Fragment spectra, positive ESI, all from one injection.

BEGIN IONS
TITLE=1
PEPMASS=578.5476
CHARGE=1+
578.5532 74 C37H72NO3+ (precursor)
560.5374 100 C37H70NO2+
542.5533 9
542.5259 25 C37H68NO+
353.1302 8
352.3145 5
340.3210 30 C21H42NO2+
322.3131 89 C21H40NO+
304.2995 34 C21H38N+
290.2845 81 C20H36N+
287.2718 14 C21H35+
276.2689 18 C19H34N+
270.2834 4
264.2613 9
111.1188 4
108.0853 3
97.1013 4
86.0593 6 C4H8NO+
END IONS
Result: C37H72NO3+; most likely C37H71NO3 as [M+H]+. No structure assigned. Confidence 0.94. RT 11.7 min.

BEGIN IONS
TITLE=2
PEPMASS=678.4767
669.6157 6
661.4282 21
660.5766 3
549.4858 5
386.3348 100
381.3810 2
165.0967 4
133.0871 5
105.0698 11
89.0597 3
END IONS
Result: Not annotated. RT 12.4 min.

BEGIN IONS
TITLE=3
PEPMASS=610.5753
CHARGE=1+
610.5764 32 C38H76NO4+ (precursor)
593.5680 3
592.5653 100 C38H74NO3+
574.5603 10 C38H72NO2+
400.9864 2
356.0742 5
355.0720 7
352.3571 4 C23H46NO+
338.3404 10 C22H44NO+
334.3472 4 C23H44N+
322.3467 2
320.3304 8 C22H42N+
282.0574 2
281.0573 3
272.2617 3
267.0007 2
258.2431 2
222.0873 2
END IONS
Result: C38H76NO4+; most likely C38H75NO4 as [M+H]+. No structure assigned. Confidence 0.96. RT 11.9 min.

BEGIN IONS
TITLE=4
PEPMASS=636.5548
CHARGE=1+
636.5582 36 C39H74NO5+ (precursor)
619.5233 5 C39H71O5+
619.4761 4
618.5624 4
605.5737 6
602.5400 3
601.5178 100 C39H69O4+
591.4938 5 C37H67O5+
578.5237 9
539.5319 6
539.5123 5 C38H67O+
352.2346 4
339.2880 17 C21H39O3+
337.3273 3
337.2788 7
337.2635 5
265.2512 3
81.0710 3
END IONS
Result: C39H74NO5+; most likely C39H70O5 as [M+NH4]+. No structure assigned. Class: Glycerolipids. Confidence 0.92. RT 11.4 min.

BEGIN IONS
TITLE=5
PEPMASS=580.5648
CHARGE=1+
580.5646 37 C37H74NO3+ (precursor)
563.5677 2
562.5558 100 C37H72NO2+
562.4974 2
544.5358 5
338.3390 2
324.3381 3
306.3308 1
306.3065 4
302.3011 4
296.2978 2
284.2953 15 C18H38NO+
266.2854 8 C18H36N+
256.2615 4
97.1048 1
95.0890 2
70.0685 1
END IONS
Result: Composition C37H74NO3+; not identified further. Class: Sphingolipids. Confidence 1.00. RT 11.9 min.

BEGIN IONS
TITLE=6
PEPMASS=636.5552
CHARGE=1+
636.5623 16 C39H74NO5+ (precursor)
619.5175 2
619.4700 4
618.5720 7
602.5253 2
601.5199 100 C39H69O4+
601.4562 4
591.4527 4
339.2964 2
339.2842 9
135.1162 6 C10H15+
121.0955 3
102.1340 3
END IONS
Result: C39H74NO5+; most likely C39H70O5 as [M+NH4]+. No structure assigned. Class: Glycerolipids. Confidence 0.96. RT 11.4 min.

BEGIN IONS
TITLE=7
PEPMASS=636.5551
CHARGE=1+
636.5559 10 C39H74NO5+ (precursor)
619.5298 10 C39H71O5+
619.5027 5
601.5187 100 C39H69O4+
601.4821 8
545.5112 2
545.4822 3
339.2894 96 C21H39O3+
337.2749 22 C21H37O3+
265.2515 2
263.2346 5 C18H31O+
245.2287 3
155.1394 3
135.1186 2
121.1019 4
95.0867 4
83.0856 2
81.0713 3
END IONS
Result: [M+NH4]+ of DG 18:1_18:2, C39H70O5 (rule-based lipid annotation). Double-bond positions are not determined. RT 11.5 min.

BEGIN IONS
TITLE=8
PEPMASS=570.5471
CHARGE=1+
552.5290 100 C35H70NO3+
535.4664 3
534.5107 9
325.1389 3
300.2805 2
298.3136 5
284.2928 13 C18H38NO+
280.3098 3
270.2719 2
266.2807 7
145.0802 2
133.0639 3
127.0768 1
109.1014 1
107.0497 4
97.0990 2
89.0617 1
81.0730 1
END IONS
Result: C35H72NO4+; most likely C35H71NO4 as [M+H]+. No structure assigned. Class: Sphingolipids. Confidence 0.96. RT 11.3 min.

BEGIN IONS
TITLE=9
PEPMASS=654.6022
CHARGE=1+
654.6012 80 C40H80NO5+ (precursor)
636.5880 100 C40H78NO4+
618.5789 20 C40H76NO3+
600.5773 4
588.5615 1
428.3651 2
398.3614 2
356.3529 4 C22H46NO2+
316.2810 1
298.2714 6 C18H36NO2+
280.2623 15 C18H34NO+
268.2636 1
263.2374 4 C18H31O+
262.2543 15 C18H32N+
250.2558 2
245.2263 3
95.0863 2
60.0459 2
END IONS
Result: Composition C40H80NO5+; not identified further. Class: Sphingolipids. Confidence 1.00. RT 12.2 min.

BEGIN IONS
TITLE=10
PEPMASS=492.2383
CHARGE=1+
492.2384 100 C29H34NO6+ (precursor)
325.1457 21
307.1318 6 C20H19O3+
277.1261 9
269.1227 9
221.0972 6 C16H13O+
207.1031 6 C12H15O3+
189.0921 19 C12H13O2+
163.0758 51 C10H11O2+
159.0824 15
147.0818 9 C10H11O+
145.0651 20 C10H9O+
133.0655 37 C9H9O+
121.0652 9 C8H9O+
115.0537 8 C9H7+
107.0489 21 C7H7O+
105.0704 27 C8H9+
91.0550 8 C7H7+
END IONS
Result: Composition C29H34NO6+; not identified further. Confidence 0.99. RT 12.1 min.

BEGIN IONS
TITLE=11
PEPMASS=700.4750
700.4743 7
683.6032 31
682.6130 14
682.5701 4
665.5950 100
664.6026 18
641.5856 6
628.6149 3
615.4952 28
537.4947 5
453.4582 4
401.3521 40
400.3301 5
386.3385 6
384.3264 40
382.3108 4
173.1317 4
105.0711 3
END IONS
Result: No confident match or formula. RT 11.4 min.

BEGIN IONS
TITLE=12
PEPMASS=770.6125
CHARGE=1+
753.5809 18 C44H81O9+
752.6445 5
752.6041 100 C44H82NO8+
645.6257 10
641.4954 12 C37H69O8+
590.5930 7
590.5526 77 C38H72NO3+
572.5712 2
572.5370 54 C38H70NO2+
386.3604 4
280.2680 6
279.2274 2
262.2547 64 C18H32N+
149.1360 1
121.1058 2
114.1277 2
89.0597 2
81.0716 4
END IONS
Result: C44H84NO9+; most likely C44H83NO9 as [M+H]+. No structure assigned. Class: Sphingolipids. Confidence 0.94. RT 11.5 min.

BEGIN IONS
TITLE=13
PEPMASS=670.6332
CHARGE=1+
670.6259 94 C41H84NO5+ (precursor)
653.5792 2
652.6229 100 C41H82NO4+
634.6077 17 C41H80NO3+
616.5959 8 C41H78NO2+
604.6271 4
591.4860 3
404.3785 8
387.3414 17
386.3412 7
370.3714 3
300.2874 8 C18H38NO2+
282.2797 25 C18H36NO+
270.2715 3
268.2625 5 C17H34NO+
265.2485 3
264.2708 9 C18H34N+
250.2521 5 C17H32N+
END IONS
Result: C41H84NO5+; most likely C41H83NO5 as [M+H]+. No structure assigned. Confidence 0.94. RT 13.0 min.

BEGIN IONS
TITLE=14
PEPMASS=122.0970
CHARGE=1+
122.0970 100 C8H12N+ (precursor)
120.0818 7
107.0735 17
106.0661 23 C7H8N+
105.0721 1
94.0665 1 C6H8N+
93.0576 1
92.0512 3
81.0703 5 C6H9+
80.0502 4 C5H6N+
79.0557 34 C6H7+
78.0355 2
77.0394 28 C6H5+
66.0482 3
65.0408 4
53.0408 7
51.0251 3
41.0427 2
END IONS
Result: C8H12N+; most likely C8H11N as [M+H]+. No structure assigned. Class: Pyridines and derivatives. Confidence 0.98. RT 11.7 min.
Structure candidates for C8H11N [M+H]+, most likely first: 28% 2,4,6-Trimethylpyridine, Cc1cc(C)nc(C)c1; 6% 2,3,6-trimethylpyridine, Cc1ccc(C)c(C)n1; 4% 2,3,5-Trimethylpyridine, Cc1cnc(C)c(C)c1; 62% not listed

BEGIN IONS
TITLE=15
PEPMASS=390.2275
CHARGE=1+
373.1869 25
223.1322 5 C13H19O3+
207.1019 6 C12H15O3+
181.0870 20 C10H13O3+
173.0817 13 C8H13O4+
165.0916 6 C10H13O2+
163.0757 34 C10H11O2+
155.0712 7 C8H11O3+
147.0810 37 C10H11O+
145.0661 10 C10H9O+
135.0806 10 C9H11O+
133.0649 100 C9H9O+
121.0649 16 C8H9O+
119.0872 6
111.0445 6 C6H7O2+
107.0500 35 C7H7O+
105.0705 32 C8H9+
91.0546 10 C7H7+
END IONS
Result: Composition C22H32NO5+; not identified further. Confidence 0.99. RT 12.1 min.

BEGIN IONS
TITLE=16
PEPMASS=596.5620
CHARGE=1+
596.5660 37 C37H74NO4+ (precursor)
578.5479 100 C37H72NO3+
564.5350 6 C36H70NO3+
561.4969 1
560.5505 6
560.5299 3
325.2576 1
324.3254 2
312.2946 2
284.2959 14 C18H38NO+
266.2836 10 C18H36N+
254.2861 2
123.1191 1
111.1148 1
109.1004 1
97.1049 2
95.0878 2
83.0855 1
END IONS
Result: C37H74NO4+; most likely C37H73NO4 as [M+H]+. No structure assigned. Confidence 0.97. RT 11.4 min.

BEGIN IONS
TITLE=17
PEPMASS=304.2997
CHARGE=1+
304.3001 100 C21H38N+ (precursor)
220.1780 4
220.1671 2
212.2370 39 C14H30N+
111.1165 1
94.0654 3 C6H8N+
91.0549 70 C7H7+
80.0507 3 C5H6N+
69.0723 1
65.0391 4 C5H5+
58.0666 7 C3H8N+
END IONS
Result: [M]+ of C21H38N: Benzododecinium, CCCCCCCCCCCC[N+](C)(C)Cc1ccccc1, or an isomer much like it. Confidence 0.94. RT 12.2 min.
Structure candidates for C21H38N [M]+, most likely first: 47% Benzododecinium, CCCCCCCCCCCC[N+](C)(C)Cc1ccccc1; 53% not listed

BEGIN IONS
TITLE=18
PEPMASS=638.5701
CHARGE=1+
638.5663 4 C39H76NO5+ (precursor)
621.5323 4
620.6149 14
604.5352 2
603.5319 70 C39H71O4+
382.3882 2
356.3727 2
355.3677 1
339.2883 100 C21H39O3+
265.2504 4
247.2445 1
135.1156 2
121.1015 2
109.1001 1
97.1013 2
95.0859 2
83.0865 1
81.0702 1
END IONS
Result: Head-group and chain ions give diacylglycerol: DG 18:1_18:1, C39H72O5, [M+NH4]+. RT 12.0 min.

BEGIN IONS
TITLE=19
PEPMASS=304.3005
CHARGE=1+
304.2983 100 C21H38N+ (precursor)
220.1757 6
212.2390 31 C14H30N+
94.0639 2
91.0548 81 C7H7+
65.0414 3
58.0670 10
END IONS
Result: [M]+ of C21H38N: Benzododecinium, CCCCCCCCCCCC[N+](C)(C)Cc1ccccc1, or an isomer much like it. Confidence 0.95. RT 12.5 min.
Structure candidates for C21H38N [M]+, most likely first: 48% Benzododecinium, CCCCCCCCCCCC[N+](C)(C)Cc1ccccc1; 52% not listed

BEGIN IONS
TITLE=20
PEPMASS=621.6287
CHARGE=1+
621.6241 100 C40H81N2O2+ (precursor)
618.5748 2
383.4006 26 C24H51N2O+
366.3742 1 C24H48NO+
366.3568 2
355.3687 23 C22H47N2O+
338.3460 6
338.3235 1
334.2367 3
117.1450 1
100.1131 9 C6H14N+
83.0839 1
END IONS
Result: C40H81N2O2+; most likely C40H80N2O2 as [M+H]+. No structure assigned. Class: Fatty Acyls. Confidence 0.97. RT 11.8 min.
Structure candidates for C40H80N2O2 [M+H]+, most likely first: 19% CCCCCCCCCCCCCCCCCC(=O)NCCCCCCNC(=O)CCCCCCCCCCCCCCC (in silico); 7% N-[(5R)-5-(hexadecanoylamino)hexyl]octadecanamide, CCCCCCCCCCCCCCCCCC(=O)NCCCCC(C)NC(=O)CCCCCCCCCCCCCCC; 4% N-[(2R)-6-(hexadecanoylamino)hexan-2-yl]octadecanamide, CCCCCCCCCCCCCCCCCC(=O)NC(C)CCCCNC(=O)CCCCCCCCCCCCCCC; 70% not listed

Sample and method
Source given for the study: unidentified soil organisms
Mass spectrometer: TripleTOF 5600
Run details: material: soil; method: positive mode, TripleTOF 5600
Data set: Nitrogen deposition soil samples
Accession: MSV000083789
